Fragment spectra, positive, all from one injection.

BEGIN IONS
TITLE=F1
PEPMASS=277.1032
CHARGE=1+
148.061 100 C5H10NO4+
84.081 72 C5H10N+
84.045 69 C4H6NO+
130.050 60 C5H8NO3+
231.134 43
277.103 41 C10H17N2O7+ precursor
102.055 27 C4H8NO2+
130.086 21 C6H12NO2+
259.092 16 C10H15N2O6+
260.076 12 C10H14NO7+
259.129 12
235.129 11
214.071 10 C9H12NO5+
172.097 9
213.124 9
241.082 8 C10H13N2O5+
170.081 8
168.066 6 C8H10NO3+
126.091 5
196.061 3 C9H10NO4+
214.106 3
201.123 3
126.055 2
200.055 2
56.050 2 C3H6N+
END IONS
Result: C10H16N2O7, [M+H]+: .gamma.-Glutamyl-L-glutamic Acid or an isomer (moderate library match). NC(CCC(=O)NC(CCC(=O)O)C(=O)O)C(=O)O. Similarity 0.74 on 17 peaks. Retention 1.1 min. CE 30.

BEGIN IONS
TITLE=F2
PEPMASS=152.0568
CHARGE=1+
152.057 100 C5H6N5O+ precursor
135.030 5 C5H3N4O+
59.073 4
58.065 2
110.035 2 C4H4N3O+
84.081 1
END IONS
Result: The ion is C5H6N5O+. Confidence 1.00. Retention 1.1 min. CE 30.

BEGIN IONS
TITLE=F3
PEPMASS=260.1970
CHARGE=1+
260.197 100 C12H26N3O3+ precursor
147.113 68 C6H15N2O2+
129.102 48 C6H13N2O+
86.097 46 C5H12N+
130.086 41 C6H12NO2+
84.081 31 C5H10N+
114.066 16 C4H8N3O+
242.186 12 C12H24N3O2+
185.056 6
101.107 4 C5H13N2+
86.061 3 C4H8NO+
243.171 3 C12H23N2O3+
115.070 2
242.112 2
69.070 2
70.065 2
143.045 2
197.165 1
END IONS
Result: Ion C12H26N3O3+, likely [M+H]+ of C12H25N3O3; structure open. Confidence 0.96. Retention 1.1 min. CE 30.
Possible structures for C12H25N3O3 [M+H]+ (probability): 0.13 leucyllysine, CC(C)CC(N)C(=O)NC(CCCCN)C(=O)O; 0.04 isoleucyl-lysine, CCC(C)C(N)C(=O)NC(CCCCN)C(=O)O; 0.83 not listed

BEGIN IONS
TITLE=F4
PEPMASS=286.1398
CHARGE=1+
286.140 100 C12H20N3O5+ precursor
189.087 69 C7H13N2O4+
70.065 52 C4H8N+
86.061 13 C4H8NO+
227.103 5 C10H15N2O4+
209.092 4 C10H13N2O3+
185.092 4 C8H13N2O3+
268.129 4 C12H18N3O4+
123.055 4 C6H7N2O+
124.059 3
73.076 3 C3H9N2+
181.097 3 C9H13N2O2+
268.092 3
240.134 2
114.055 2
84.081 2
154.050 2
112.051 2
110.071 2
142.050 2
211.108 2
240.098 2
140.034 2
85.029 2
156.077 2
197.092 2
112.087 1
END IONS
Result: The ion is C12H20N3O5+. Likely class: Carboxylic acids and derivatives. Confidence 1.00. Retention 1.1 min. CE 30.

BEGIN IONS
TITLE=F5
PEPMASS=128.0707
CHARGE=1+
82.066 100 C5H8N+
128.071 53 C6H10NO2+ precursor
55.055 26 C4H7+
100.076 4
105.068 3
END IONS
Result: The ion is C6H10NO2+. Confidence 1.00. Retention 1.1 min. CE 30.
Possible structures (probability): 0.16 O=C(O)C1=NCCCC1 as [M+H]+; 0.07 Isoguvacine, O=C(O)C1=CCNCC1 as [M+H]+; 0.04 O=C(O)C1CCC(O)CN1 as [M+H-H2O]+; 0.04 4-Methylene-proline, C=C1CNC(C(=O)O)C1 as [M+H]+; 0.69 not listed

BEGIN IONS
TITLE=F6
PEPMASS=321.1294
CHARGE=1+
321.129 100 C12H21N2O8+ precursor
84.081 48 C5H10N+
147.113 36 C6H15N2O2+
130.086 35 C6H12NO2+
303.120 12 C12H19N2O7+
212.092 11 C10H14NO4+
257.114 10 C11H17N2O5+
275.124 10 C11H19N2O6+
240.087 10 C11H14NO5+
157.097 8 C7H13N2O2+
258.098 8 C11H16NO6+
198.076 4 C9H12NO4+
129.018 3 C5H5O4+
194.082 3 C10H12NO3+
112.076 3 C6H10NO+
129.102 2 C6H13N2O+
222.077 2 C11H12NO4+
154.086 2
239.103 1
221.092 1
176.071 1
285.107 1
111.092 1
148.060 1
102.055 1
85.065 1
END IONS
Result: Ion C12H21N2O8+, likely [M+H]+ of C12H20N2O8; structure open. Likely class: Carboxylic acids and derivatives. Confidence 0.99. Retention 1.1 min. CE 30.
Possible structures for C12H20N2O8 [M+H]+ (probability): 0.16 NC(CCCCNC(=O)C(O)(CC(=O)O)CC(=O)O)C(=O)O; 0.03 NCCCCC(NC(=O)C(O)(CC(=O)O)CC(=O)O)C(=O)O (in silico); 0.03 NCCCCC(N)C(=O)OC(=O)CC(O)(CC(=O)O)C(=O)O; 0.03 NC(CCCCNC(=O)CC(O)(CC(=O)O)C(=O)O)C(=O)O (in silico); 0.75 not listed

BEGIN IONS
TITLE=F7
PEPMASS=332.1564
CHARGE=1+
332.157 100 C12H22N5O6+ precursor
175.119 29 C6H15N4O2+
158.093 12 C6H12N3O2+
70.065 11 C4H8N+
136.062 8 C5H6N5+
116.071 6 C5H10NO2+
112.087 5 C5H10N3+
60.056 5
115.087 4 C5H11N2O+
201.098 3 C7H13N4O3+
70.029 3 C3H4NO+
273.120 2 C10H17N4O5+
272.136 2 C10H18N5O4+
114.066 2 C4H8N3O+
130.098 2 C5H12N3O+
88.040 2 C3H6NO2+
114.055 2 C5H8NO2+
290.147 2
176.103 2 C6H14N3O3+
158.044 2 C6H8NO4+
113.071 1 C5H9N2O+
314.150 1
213.087 1 C9H13N2O4+
84.081 1 C5H10N+
214.071 1 C9H12NO5+
199.119 1 C8H15N4O2+
212.104 1 C9H14N3O3+
81.034 1 C5H5O+
END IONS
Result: Ion C12H22N5O6+, likely [M+H]+ of C12H21N5O6; structure open. Confidence 0.99. Retention 1.1 min. CE 30.

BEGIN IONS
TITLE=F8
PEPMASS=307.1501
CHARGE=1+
84.081 100 C5H10N+
307.150 97 C12H23N2O7+ precursor
130.086 57 C6H12NO2+
289.140 51 C12H21N2O6+
261.145 26 C11H21N2O5+
235.129 25 C9H19N2O5+
172.097 18 C8H14NO3+
227.139 11 C11H19N2O3+
243.135 8 C11H19N2O4+
244.118 7 C11H18NO5+
225.138 5
156.102 4 C8H14NO2+
245.113 3
110.071 3
132.066 3
159.077 3
70.065 2
198.113 2
147.113 2
218.086 2
160.080 2
END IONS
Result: Ion C12H23N2O7+, likely [M+H]+ of C12H22N2O7; structure open. Likely class: Carboxylic acids and derivatives. Confidence 0.96. Retention 1.2 min. CE 30.

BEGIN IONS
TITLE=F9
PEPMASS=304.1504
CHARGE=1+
304.151 100 C12H22N3O6+ precursor
84.081 83 C5H10N+
147.113 63 C6H15N2O2+
130.086 27 C6H12NO2+
199.108 19 C9H15N2O3+
216.135 17 C9H18N3O3+
240.134 15 C11H18N3O3+
286.140 14 C12H20N3O5+
262.140 13 C10H20N3O5+
88.040 5 C3H6NO2+
198.124 5 C9H16N3O2+
129.102 4 C6H13N2O+
158.045 4 C6H8NO4+
189.124 4 C8H17N2O3+
70.029 3
241.119 3
258.144 3
245.114 3
130.050 3
182.081 3
222.124 2
244.129 2
END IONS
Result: Ion C12H22N3O6+, likely [M+H]+ of C12H21N3O6; structure open. Confidence 0.99. Retention 1.2 min. CE 30.

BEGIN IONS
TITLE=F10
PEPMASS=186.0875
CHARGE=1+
186.087 100 C7H12N3O3+ precursor
140.082 16 C6H10N3O+
114.066 7 C4H8N3O+
168.078 4 C7H10N3O2+
168.102 4
115.050 4 C4H7N2O2+
158.093 3 C6H12N3O2+
87.056 3 C3H7N2O+
169.061 2 C7H9N2O3+
72.044 1 C3H6NO+
98.060 1 C5H8NO+
126.091 1
126.056 1 C6H8NO2+
138.055 1
70.065 1 C4H8N+
84.081 1 C5H10N+
144.066 1 C6H10NO3+
112.087 1 C5H10N3+
122.096 1
156.077 1
123.091 1
99.056 1
84.045 1
70.029 1
END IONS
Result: The ion is C7H12N3O3+. Confidence 0.98. Retention 1.2 min. CE 30.

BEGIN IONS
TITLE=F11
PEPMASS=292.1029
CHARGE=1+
274.093 100 C11H16NO7+
121.029 63 C7H5O2+
167.034 54 C8H7O4+
197.045 43 C9H9O5+
292.105 39 C11H18NO8+ precursor
60.045 28 C2H6NO+
70.065 25 C4H8N+
256.090 23
120.066 22 C4H10NO3+
179.034 20 C9H7O4+
159.077 19
203.066 18
214.071 17 C9H12NO5+
232.082 17 C9H14NO6+
196.061 17 C9H10NO4+
151.039 16 C8H7O3+
74.060 14 C3H8NO+
215.056 13 C9H11O6+
126.055 11 C6H8NO2+
130.050 11 C5H8NO3+
150.055 11 C8H8NO2+
172.060 10 C7H10NO4+
175.072 10
123.044 10 C7H7O2+
157.061 10
70.029 9 C3H4NO+
103.039 9 C4H7O3+
166.050 9 C8H8NO3+
END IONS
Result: The ion is C11H18NO8+. Confidence 1.00. Retention 1.2 min. CE 30.

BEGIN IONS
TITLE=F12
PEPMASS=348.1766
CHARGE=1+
348.177 100 C14H26N3O7+ precursor
317.135 6 C13H21N2O7+
102.055 4 C4H8NO2+
84.045 4 C4H6NO+
84.081 4 C5H10N+
128.071 4 C6H10NO2+
73.076 3 C3H9N2+
175.119 3
201.087 3 C8H13N2O4+
165.102 3 C9H13N2O+
110.060 3 C6H8NO+
72.081 3 C4H10N+
130.086 3 C6H12NO2+
212.092 3 C10H14NO4+
60.045 3 C2H6NO+
86.061 3 C4H8NO+
123.092 3 C7H11N2+
330.170 2
152.057 2
249.072 2 C8H13N2O7+
148.061 2 C5H10NO4+
299.124 2 C13H19N2O6+
74.060 2 C3H8NO+
138.055 2 C7H8NO2+
235.107 2 C12H15N2O3+
181.050 2 C9H9O4+
173.092 2 C7H13N2O3+
219.134 2 C9H19N2O4+
END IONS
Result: Ion formula probably C14H26N3O7+. Confidence 0.63. Retention 1.2 min. CE 30.

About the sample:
Instrument: Thermo Q Exactive Orbitrap
This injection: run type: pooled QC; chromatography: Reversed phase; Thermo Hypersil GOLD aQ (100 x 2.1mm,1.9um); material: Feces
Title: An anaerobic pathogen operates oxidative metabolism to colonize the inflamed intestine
